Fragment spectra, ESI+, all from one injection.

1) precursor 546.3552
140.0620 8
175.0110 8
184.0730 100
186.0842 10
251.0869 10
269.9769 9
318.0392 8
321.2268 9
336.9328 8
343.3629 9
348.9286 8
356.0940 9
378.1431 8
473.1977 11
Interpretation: Lipid: LPC 20:3 (C28H52NO7P, [M+H]+). Double-bond position and branching are not determined. Elutes at 9.0 min.
Annotated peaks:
- 184.0730: C5H15NO4P+

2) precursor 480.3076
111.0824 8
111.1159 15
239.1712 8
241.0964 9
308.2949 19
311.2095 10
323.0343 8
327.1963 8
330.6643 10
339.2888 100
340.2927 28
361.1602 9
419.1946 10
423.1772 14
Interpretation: Lipid: LPE 18:1 (C23H46NO7P, [M+H]+). Elutes at 9.3 min.
Annotated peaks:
- 111.1159: C8H15+
- 241.0964: C12H18O3P+
- 308.2949: C20H38NO+
- 339.2888: C21H39O3+

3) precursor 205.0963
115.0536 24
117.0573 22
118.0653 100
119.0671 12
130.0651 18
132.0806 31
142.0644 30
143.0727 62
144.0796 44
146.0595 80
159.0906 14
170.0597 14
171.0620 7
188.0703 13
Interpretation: C11H12N2O2, seen as [M+H]+. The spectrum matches Tryptophan, NC(Cc1c[nH]c2ccccc12)C(=O)O (MSI level 2). Belongs to Organoheterocyclic compounds > Indoles and derivatives. Elutes at 1.3 min.
Annotated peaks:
- 115.0536: C9H7+ loss of C2H6N2O2
- 117.0573: C8H7N+•
- 118.0653: C8H8N+ (piece *c1c[nH]c2ccccc12)
- 130.0651: C9H8N+ indolylmethyl (quinolinium)
- 132.0806: C9H10N+ (piece *Cc1c[nH]c2ccccc12)
- 142.0644: C10H8N+ loss of CH5NO2
- 143.0727: C10H9N+•
- 144.0796: C10H10N+ loss of CH3NO2
- 146.0595: C9H8NO+ loss of C2H5NO
- 159.0906: C10H11N2+ tryptophan immonium
- 170.0597: C11H8NO+ loss of H2O + NH3
- 188.0703: C11H10NO2+ loss of NH3

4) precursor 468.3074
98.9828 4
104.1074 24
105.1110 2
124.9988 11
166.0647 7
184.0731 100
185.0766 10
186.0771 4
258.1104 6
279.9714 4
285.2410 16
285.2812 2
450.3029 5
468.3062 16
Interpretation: LPC 14:0, C22H46NO7P, [M+H]+; lysophosphatidylcholine by its class-specific fragments. Elutes at 8.2 min.
Annotated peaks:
- 104.1074: C5H14NO+
- 124.9988: C2H6O4P+
- 166.0647: C12H8N+
- 184.0731: C5H15NO4P+
- 258.1104: C8H21NO6P+
- 285.2410: C17H33O3+
- 468.3062: C22H47NO7P+ precursor

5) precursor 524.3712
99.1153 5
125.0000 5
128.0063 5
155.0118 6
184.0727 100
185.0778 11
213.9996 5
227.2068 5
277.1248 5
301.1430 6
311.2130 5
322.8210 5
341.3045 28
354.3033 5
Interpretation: [M+H]+ of LPC 18:0, C26H54NO7P (rule-based lipid annotation). Elutes at 10.0 min.
Annotated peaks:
- 99.1153: C7H15+
- 125.0000: C2H6O4P+
- 184.0727: C5H15NO4P+
- 341.3045: C21H41O3+

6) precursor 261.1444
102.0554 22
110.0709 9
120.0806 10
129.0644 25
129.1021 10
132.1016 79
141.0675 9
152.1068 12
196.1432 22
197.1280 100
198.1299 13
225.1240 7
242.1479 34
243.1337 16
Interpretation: Likely formula C11H20N2O5 ([M+H]+, ion C11H21N2O5+). Class: Carboxylic acids and derivatives. Confidence 0.91. Elutes at 0.7 min.
Candidates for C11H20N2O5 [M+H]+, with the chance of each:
- Glu-Leu, CC(C)CC(NC(=O)C(N)CCC(=O)O)C(=O)O, p=34%
- glutamylisoleucine, CCC(C)C(NC(=O)C(N)CCC(=O)O)C(=O)O, p=5%
- not listed, p=61%
Annotated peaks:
- 102.0554: C4H8NO2+
- 129.0644: C5H9N2O2+
- 132.1016: C6H14NO2+
- 152.1068: C9H14NO+
- 197.1280: C10H17N2O2+ loss of CH2O2 + H2O
- 225.1240: C11H17N2O3+ loss of 2 H2O
- 243.1337: C11H19N2O4+ loss of H2O

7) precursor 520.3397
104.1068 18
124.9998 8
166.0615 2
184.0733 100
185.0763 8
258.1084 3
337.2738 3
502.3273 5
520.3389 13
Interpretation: lysophosphatidylcholine; LPC 18:2; C26H50NO7P; [M+H]+. Elutes at 8.8 min.
Annotated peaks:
- 104.1068: C5H14NO+
- 124.9998: C2H6O4P+
- 184.0733: C5H15NO4P+
- 502.3273: C26H49NO6P+ loss of H2O
- 520.3389: C26H51NO7P+ precursor

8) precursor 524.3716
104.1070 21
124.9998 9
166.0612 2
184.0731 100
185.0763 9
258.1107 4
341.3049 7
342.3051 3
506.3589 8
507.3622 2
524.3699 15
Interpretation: lysophosphatidylcholine; LPC 18:0; C26H54NO7P; [M+H]+. Elutes at 10.1 min.
Annotated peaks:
- 104.1070: C5H14NO+
- 124.9998: C2H6O4P+
- 184.0731: C5H15NO4P+
- 341.3049: C21H41O3+
- 506.3589: C26H53NO6P+ loss of H2O
- 524.3699: C26H55NO7P+ precursor

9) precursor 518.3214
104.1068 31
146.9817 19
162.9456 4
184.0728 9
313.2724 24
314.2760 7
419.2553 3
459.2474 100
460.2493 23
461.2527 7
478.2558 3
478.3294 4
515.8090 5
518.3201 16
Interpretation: Tentative: LPC 16:0 (C24H50NO7P, [M+Na]+). (lysophosphatidylcholine). Elutes at 9.1 min.
Annotated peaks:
- 104.1068: C5H14NO+
- 146.9817: C2H5NaO4P+
- 313.2724: C19H37O3+
- 459.2474: C21H41NaO7P+ loss of C3H9N
- 518.3201: C24H50NNaO7P+ precursor

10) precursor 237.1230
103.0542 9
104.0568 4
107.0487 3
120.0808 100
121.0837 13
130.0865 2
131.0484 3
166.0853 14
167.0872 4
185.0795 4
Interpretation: The ion is C12H17N2O3+. Class: Carboxylic acids and derivatives. Confidence 1.00. Elutes at 0.9 min.
Annotated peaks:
- 103.0542: C8H7+
- 166.0853: C9H12NO2+ loss of C3H5NO

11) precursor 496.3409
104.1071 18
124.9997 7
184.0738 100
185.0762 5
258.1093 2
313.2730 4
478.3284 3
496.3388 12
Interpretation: Fragments are those of a lysophosphatidylcholine. Mass fits LPC 16:0, C24H50NO7P, as [M+H]+. Elutes at 9.1 min.
Annotated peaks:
- 104.1071: C5H14NO+
- 124.9997: C2H6O4P+
- 496.3388: C24H51NO7P+ precursor

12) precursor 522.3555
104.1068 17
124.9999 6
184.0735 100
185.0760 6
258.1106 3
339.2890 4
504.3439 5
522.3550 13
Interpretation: Lipid: LPC 18:1 (C26H52NO7P, [M+H]+). Elutes at 9.4 min.
Annotated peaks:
- 104.1068: C5H14NO+
- 124.9999: C2H6O4P+
- 184.0735: C5H15NO4P+
- 504.3439: C26H51NO6P+ loss of H2O
- 522.3550: C26H53NO7P+ precursor

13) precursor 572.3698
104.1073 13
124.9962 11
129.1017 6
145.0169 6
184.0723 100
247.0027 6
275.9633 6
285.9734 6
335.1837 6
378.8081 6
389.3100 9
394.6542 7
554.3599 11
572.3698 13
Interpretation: Lipid: LPC 22:4 (C30H54NO7P, [M+H]+). Elutes at 9.6 min.
Annotated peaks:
- 104.1073: C5H14NO+
- 184.0723: C5H15NO4P+
- 554.3599: C30H53NO6P+ loss of H2O
- 572.3698: C30H55NO7P+ precursor

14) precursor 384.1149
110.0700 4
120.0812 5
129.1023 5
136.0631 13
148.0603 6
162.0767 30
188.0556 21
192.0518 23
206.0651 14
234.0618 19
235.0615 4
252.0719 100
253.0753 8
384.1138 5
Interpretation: Formula C14H17N5O8, ion [M+H]+. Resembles S-N6-succinyladenosine (O=C(O)CC(Nc1ncnc2c1ncn2C1OC(CO)C(O)C1O)C(=O)O) but not peak for peak; possibly an isomer. (Nucleosides, nucleotides, and analogues > Purine nucleosides). Elutes at 0.8 min.
Annotated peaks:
- 136.0631: C7H8N2O+•
- 192.0518: C7H6N5O2+
- 252.0719: C9H10N5O4+
- 384.1138: C14H18N5O8+ precursor

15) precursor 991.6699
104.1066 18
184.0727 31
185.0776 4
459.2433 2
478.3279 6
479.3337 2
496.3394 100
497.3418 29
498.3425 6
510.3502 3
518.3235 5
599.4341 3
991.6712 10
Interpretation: The ion is C48H101N2O14P2+. Class: Glycerophospholipids. Confidence 0.98. Elutes at 9.1 min.
Annotated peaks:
- 104.1066: C5H14NO+
- 184.0727: C5H15NO4P+
- 991.6712: C48H101N2O14P2+ precursor

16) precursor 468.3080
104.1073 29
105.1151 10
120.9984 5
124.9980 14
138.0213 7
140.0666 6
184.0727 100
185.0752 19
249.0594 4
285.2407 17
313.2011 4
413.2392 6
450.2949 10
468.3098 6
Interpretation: Lipid: LPC 14:0 (C22H46NO7P, [M+H]+). Elutes at 8.2 min.
Annotated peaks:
- 104.1073: C5H14NO+
- 184.0727: C5H15NO4P+
- 285.2407: C17H33O3+
- 450.2949: C22H45NO6P+ loss of H2O
- 468.3098: C22H47NO7P+ precursor

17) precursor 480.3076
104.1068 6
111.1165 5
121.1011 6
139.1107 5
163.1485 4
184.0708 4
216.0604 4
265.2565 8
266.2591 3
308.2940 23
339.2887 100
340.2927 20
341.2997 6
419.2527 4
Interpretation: Lipid: LPE 18:1 (C23H46NO7P, [M+H]+). Elutes at 9.3 min.
Annotated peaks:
- 111.1165: C8H15+
- 121.1011: C9H13+
- 139.1107: C9H15O+
- 308.2940: C20H38NO+
- 339.2887: C21H39O3+

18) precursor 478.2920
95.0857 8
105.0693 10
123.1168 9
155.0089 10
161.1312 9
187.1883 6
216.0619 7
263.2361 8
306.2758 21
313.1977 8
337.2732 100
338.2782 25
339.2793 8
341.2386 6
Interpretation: Lipid: LPE 18:2 (C23H44NO7P, [M+H]+). The chain is known only by its carbons and double bonds. Elutes at 8.7 min.
Annotated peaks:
- 95.0857: C7H11+
- 105.0693: C8H9+
- 123.1168: C9H15+
- 155.0089: C3H8O5P+
- 161.1312: C12H17+
- 216.0619: C5H15NO6P+
- 263.2361: C18H31O+
- 306.2758: C20H36NO+
- 337.2732: C21H37O3+

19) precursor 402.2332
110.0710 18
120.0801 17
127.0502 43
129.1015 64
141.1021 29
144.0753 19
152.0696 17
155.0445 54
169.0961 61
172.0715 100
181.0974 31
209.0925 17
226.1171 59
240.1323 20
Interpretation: Likely formula C17H31N5O6 ([M+H]+, ion C17H32N5O6+). Confidence 0.95. Elutes at 2.5 min.
Candidates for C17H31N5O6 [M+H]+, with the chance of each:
- CC(C)CC(NC(=O)C(NC(=O)C(CC(N)=O)NC(=O)CN)C(C)C)C(=O)O (in silico), p=8%
- CCC(C)C(NC(=O)C(NC(=O)C(CC(N)=O)NC(=O)CN)C(C)C)C(=O)O (in silico), p=4%
- not listed, p=88%
Annotated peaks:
- 110.0710: C5H8N3+
- 127.0502: C5H7N2O2+
- 141.1021: C7H13N2O+
- 144.0753: C5H10N3O2+
- 152.0696: C8H10NO2+
- 155.0445: C6H7N2O3+
- 169.0961: C8H13N2O2+
- 172.0715: C6H10N3O3+
- 181.0974: C9H13N2O2+
- 209.0925: C10H13N2O3+
- 226.1171: C10H16N3O3+
- 240.1323: C11H18N3O3+

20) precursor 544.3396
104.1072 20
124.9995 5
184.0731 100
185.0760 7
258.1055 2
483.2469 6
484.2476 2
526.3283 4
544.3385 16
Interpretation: Fragments are those of a lysophosphatidylcholine. Mass fits LPC 20:4, C28H50NO7P, as [M+H]+. Elutes at 8.9 min.
Annotated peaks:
- 104.1072: C5H14NO+
- 124.9995: C2H6O4P+
- 184.0731: C5H15NO4P+
- 526.3283: C28H49NO6P+ loss of H2O
- 544.3385: C28H51NO7P+ precursor

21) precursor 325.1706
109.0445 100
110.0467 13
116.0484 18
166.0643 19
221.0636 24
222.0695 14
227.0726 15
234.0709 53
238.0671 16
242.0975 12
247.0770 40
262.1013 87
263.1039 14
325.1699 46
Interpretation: Level 2: Citalopram | C20H21FN2O | [M+H]+ | CN(C)CCCC1(c2ccc(F)cc2)OCc2cc(C#N)ccc21. Class: Benzenoids / Benzene and substituted derivatives. Elutes at 5.4 min.
Annotated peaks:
- 109.0445: C7H6F+ fluorobenzyl
- 116.0484: C8H6N+
- 166.0643: C12H8N+
- 221.0636: C15H8FN+•
- 222.0695: C15H9FN+
- 227.0726: C14H10FNO+•
- 238.0671: C15H9FNO+ (piece *C1(c2ccc(F)cc2)OCc2cc(C#N)ccc21)
- 242.0975: C15H13FNO+ loss of C5H9N
- 247.0770: C17H10FN+•
- 262.1013: C18H13FN+ loss of C2H9NO
- 325.1699: C20H22FN2O+ precursor

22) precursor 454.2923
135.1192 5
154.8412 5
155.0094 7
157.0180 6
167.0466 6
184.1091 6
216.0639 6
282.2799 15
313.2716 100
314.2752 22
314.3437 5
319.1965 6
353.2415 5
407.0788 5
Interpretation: LPE 16:0, C21H44NO7P, [M+H]+; lysophosphatidylethanolamine by its class-specific fragments. The spectrum gives chain length, not branching or attachment site. Elutes at 9.0 min.
Annotated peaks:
- 155.0094: C3H8O5P+
- 167.0466: C5H12O4P+
- 184.1091: C6H19NO3P+
- 282.2799: C18H36NO+
- 313.2716: C19H37O3+
- 353.2415: C17H38O5P+

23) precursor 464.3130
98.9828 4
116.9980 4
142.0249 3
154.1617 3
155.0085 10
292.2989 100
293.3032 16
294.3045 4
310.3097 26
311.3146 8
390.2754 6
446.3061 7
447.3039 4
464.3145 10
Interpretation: Likely formula C23H46NO6P ([M+H]+, ion C23H47NO6P+). Class: Glycerophospholipids. Confidence 0.95. Elutes at 9.6 min.
Candidates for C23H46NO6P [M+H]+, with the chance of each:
- CCCCCC=CCC=CCCCCCCCCNCCOP(=O)(O)OCC(O)CO (in silico), p=14%
- not listed, p=86%
Annotated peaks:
- 98.9828: H4O4P+
- 292.2989: C20H38N+
- 310.3097: C20H40NO+
- 390.2754: C20H41NO4P+ loss of C3H6O2
- 464.3145: C23H47NO6P+ precursor

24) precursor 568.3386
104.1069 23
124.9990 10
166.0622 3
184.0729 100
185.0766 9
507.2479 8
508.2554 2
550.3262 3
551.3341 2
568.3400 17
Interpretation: Fragments are those of a lysophosphatidylcholine. Mass fits LPC 22:6, C30H50NO7P, as [M+H]+. Elutes at 8.9 min.
Annotated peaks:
- 104.1069: C5H14NO+
- 124.9990: C2H6O4P+
- 184.0729: C5H15NO4P+
- 568.3400: C30H51NO7P+ precursor

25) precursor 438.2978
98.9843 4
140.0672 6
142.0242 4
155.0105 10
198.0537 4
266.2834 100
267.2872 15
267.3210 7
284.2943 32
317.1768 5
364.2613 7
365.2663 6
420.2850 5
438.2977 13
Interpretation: [M+H]+ of C21H44NO6P. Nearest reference: LPE O-16:1; the fit is partial. The chain is known only by its carbons and double bonds. Class: ether lysophosphatidylethanolamine. Elutes at 9.3 min.
Annotated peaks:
- 98.9843: H4O4P+
- 155.0105: C3H8O5P+
- 266.2834: C18H36N+
- 284.2943: C18H38NO+
- 364.2613: C18H39NO4P+ loss of C3H6O2
- 420.2850: C21H43NO5P+ loss of H2O
- 438.2977: C21H45NO6P+ precursor

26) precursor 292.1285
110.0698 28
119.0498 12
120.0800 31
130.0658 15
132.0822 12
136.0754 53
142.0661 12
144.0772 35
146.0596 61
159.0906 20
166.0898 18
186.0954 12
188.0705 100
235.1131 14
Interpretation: The ion is C14H18N3O4+. Class: Carboxylic acids and derivatives. Confidence 0.99. Elutes at 1.6 min.
Candidates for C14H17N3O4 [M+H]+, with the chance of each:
- NC(CO)C(=O)NC(Cc1c[nH]c2ccccc12)C(=O)O, p=30%
- Trp-Ser, NC(Cc1c[nH]c2ccccc12)C(=O)NC(CO)C(=O)O, p=3%
- not listed, p=67%
Annotated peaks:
- 110.0698: C5H8N3+
- 119.0498: C8H7O+
- 130.0658: C9H8N+
- 136.0754: C8H10NO+
- 144.0772: C5H10N3O2+
- 146.0596: C9H8NO+
- 159.0906: C10H11N2+
- 188.0705: C11H10NO2+

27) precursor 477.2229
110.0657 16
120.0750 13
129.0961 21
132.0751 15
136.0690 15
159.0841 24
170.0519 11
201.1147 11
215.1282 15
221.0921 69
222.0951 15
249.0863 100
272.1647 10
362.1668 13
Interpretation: Unassigned. Elutes at 3.3 min.

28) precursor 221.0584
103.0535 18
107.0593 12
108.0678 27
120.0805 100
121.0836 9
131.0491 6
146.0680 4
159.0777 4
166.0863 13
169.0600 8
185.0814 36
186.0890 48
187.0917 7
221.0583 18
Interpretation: Likely formula C10H9ClN4 ([M+H]+, ion C10H10ClN4+). Confidence 0.72. Elutes at 0.9 min.
Candidates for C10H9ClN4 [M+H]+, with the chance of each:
- 4-N-(6-chloropyridazin-3-yl)benzene-1,4-diamine, Nc1ccc(Nc2ccc(Cl)nn2)cc1, p=11%
- Nc1ccc(Nc2nccc(Cl)n2)cc1 (in silico), p=5%
- not listed, p=84%
Annotated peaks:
- 103.0535: C8H7+
- 107.0593: C6H7N2+
- 108.0678: C6H8N2+•
- 185.0814: C10H9N4+ loss of HCl
- 186.0890: C10H10N4+•
- 221.0583: C10H10ClN4+ precursor

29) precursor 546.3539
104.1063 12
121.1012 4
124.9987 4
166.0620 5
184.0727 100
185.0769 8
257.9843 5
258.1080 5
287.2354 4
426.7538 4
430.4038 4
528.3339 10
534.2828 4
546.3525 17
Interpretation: LPC 20:3, C28H52NO7P, [M+H]+; lysophosphatidylcholine by its class-specific fragments. Elutes at 9.2 min.
Annotated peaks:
- 104.1063: C5H14NO+
- 166.0620: C5H13NO3P+
- 184.0727: C5H15NO4P+
- 258.1080: C8H21NO6P+
- 546.3525: C28H53NO7P+ precursor

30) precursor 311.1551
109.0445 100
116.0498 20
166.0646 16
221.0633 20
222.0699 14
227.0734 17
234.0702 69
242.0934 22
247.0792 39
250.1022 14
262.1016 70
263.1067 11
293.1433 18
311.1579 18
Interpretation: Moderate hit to N-desmethyl-citalopram, CNCCCC1(c2ccc(F)cc2)OCc2cc(C#N)ccc21; C19H19FN2O as [M+H]+. The formula is firmer than the structure. Elutes at 5.3 min.
Annotated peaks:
- 109.0445: C7H6F+
- 221.0633: C15H8FN+•
- 222.0699: C15H9FN+ loss of C4H11NO
- 234.0702: C16H9FN+ loss of C3H11NO
- 247.0792: C17H10FN+•
- 250.1022: C17H13FN+ loss of C2H7NO
- 262.1016: C18H13FN+ loss of CH7NO
- 293.1433: C19H18FN2+ loss of H2O
- 311.1579: C19H20FN2O+ precursor

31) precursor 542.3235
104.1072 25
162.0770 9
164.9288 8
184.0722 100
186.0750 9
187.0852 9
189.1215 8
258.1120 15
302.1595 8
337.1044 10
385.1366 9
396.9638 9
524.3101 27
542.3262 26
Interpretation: lysophosphatidylcholine; LPC 20:5; C28H48NO7P; [M+H]+. Double-bond position and branching are not determined. Elutes at 8.4 min.
Annotated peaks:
- 104.1072: C5H14NO+
- 184.0722: C5H15NO4P+
- 258.1120: C15H16NO3+
- 524.3101: C28H47NO6P+ loss of H2O
- 542.3262: C28H49NO7P+ precursor

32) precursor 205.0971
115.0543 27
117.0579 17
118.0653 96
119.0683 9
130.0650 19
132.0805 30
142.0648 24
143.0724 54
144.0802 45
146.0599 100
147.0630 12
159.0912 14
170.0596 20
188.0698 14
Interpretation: Neutral formula C11H12N2O2 ([M+H]+); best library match Tryptophan, SMILES NC(Cc1c[nH]c2ccccc12)C(=O)O. Class: Organoheterocyclic compounds > Indoles and derivatives. Elutes at 0.9 min.
Annotated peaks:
- 115.0543: C9H7+ loss of C2H6N2O2
- 117.0579: C8H7N+•
- 118.0653: C8H8N+ (piece *c1c[nH]c2ccccc12)
- 130.0650: C9H8N+ indolylmethyl (quinolinium)
- 132.0805: C9H10N+ (piece *Cc1c[nH]c2ccccc12)
- 142.0648: C10H8N+ loss of CH5NO2
- 143.0724: C10H9N+•
- 144.0802: C10H10N+ loss of CH3NO2
- 146.0599: C9H8NO+ loss of C2H5NO
- 159.0912: C10H11N2+ tryptophan immonium
- 170.0596: C11H8NO+ loss of H2O + NH3
- 188.0698: C11H10NO2+ loss of NH3

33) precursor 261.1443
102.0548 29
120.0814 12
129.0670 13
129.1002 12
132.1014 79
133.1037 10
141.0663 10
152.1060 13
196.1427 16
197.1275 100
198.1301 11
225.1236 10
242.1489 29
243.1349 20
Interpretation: Likely formula C11H20N2O5 ([M+H]+, ion C11H21N2O5+). Class: Carboxylic acids and derivatives. Confidence 0.90. Elutes at 0.7 min.
Candidates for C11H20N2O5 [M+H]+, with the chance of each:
- Glu-Leu, CC(C)CC(NC(=O)C(N)CCC(=O)O)C(=O)O, p=33%
- glutamylisoleucine, CCC(C)C(NC(=O)C(N)CCC(=O)O)C(=O)O, p=5%
- not listed, p=62%
Annotated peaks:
- 102.0548: C4H8NO2+
- 132.1014: C6H14NO2+
- 141.0663: C6H9N2O2+
- 152.1060: C9H14NO+
- 197.1275: C10H17N2O2+ loss of CH2O2 + H2O
- 225.1236: C11H17N2O3+ loss of 2 H2O
- 243.1349: C11H19N2O4+ loss of H2O

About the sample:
Organism or sample type: Homo sapiens
MS platform: maXis
Preparation in this study: C18 reversed-phase LC-MS/MS, positive polarity, maXis instrument.
Sample: material: stool; method: C18 LC-MS/MS, positive mode, maXis; clinical group: inflammatory bowel disease
Study: IBD Biobank Stool Samples - C18-LC-MS/MS Positive Polarity
Tags: Human, IBD, Stool
